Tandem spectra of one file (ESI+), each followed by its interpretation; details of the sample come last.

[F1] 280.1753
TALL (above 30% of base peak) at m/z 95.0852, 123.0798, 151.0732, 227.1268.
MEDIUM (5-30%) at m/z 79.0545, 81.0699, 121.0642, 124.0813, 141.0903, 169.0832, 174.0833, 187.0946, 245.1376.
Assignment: The ion is C12H26NO6+. This ion alone may not settle the call. Confidence 0.97. Eluted at 3.2 min. Collision energy 20.
Assigned peaks: 79.0545: C6H7+; 81.0699: C6H9+; 95.0852: C7H11+; 121.0642: C8H9O+; 123.0798: C8H11O+; 141.0903: C8H13O2+; 151.0732: C9H11O2+; 187.0946: C9H15O4+ loss of C3H11NO2; 227.1268: C12H19O4+ loss of 2 H2O + NH3; 245.1376: C12H21O5+ loss of H2O + NH3

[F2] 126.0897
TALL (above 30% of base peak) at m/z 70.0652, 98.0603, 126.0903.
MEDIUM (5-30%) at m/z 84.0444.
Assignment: The ion is C7H12NO+. Confidence 0.99. Eluted at 3.4 min. Collision energy 20.
Assigned peaks: 70.0652: C4H8N+ loss of C3H4O; 84.0444: C4H6NO+ loss of C3H6; 98.0603: C5H8NO+ loss of C2H4; 126.0903: precursor

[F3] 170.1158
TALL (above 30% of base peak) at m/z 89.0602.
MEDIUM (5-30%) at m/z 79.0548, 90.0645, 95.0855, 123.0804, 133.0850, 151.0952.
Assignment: The ion is C9H16NO2+. Confidence 0.94. Eluted at 3.5 min. Collision energy 20.
Assigned peaks: 79.0548: C6H7+ loss of C3H9NO2; 95.0855: C7H11+ loss of C2H5NO2; 123.0804: C8H11O+ loss of CH5NO

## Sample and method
Sample origin: Homo sapiens
Acquired on: Bruker Impact II QqTOF
Preparation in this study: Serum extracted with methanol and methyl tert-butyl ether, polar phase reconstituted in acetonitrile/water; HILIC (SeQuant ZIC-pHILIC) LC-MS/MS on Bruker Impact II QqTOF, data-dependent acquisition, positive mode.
Sample: material: serum; clinical group: compensated NAFLD-related cirrhosis; method: HILIC; SeQuant ZIC-pHILIC Column; Bruker Impact II QqTOF; chromatography: HILIC; SeQuant ZIC-pHILIC Column
Project: Cirrhosis-related metabolomics study
Repository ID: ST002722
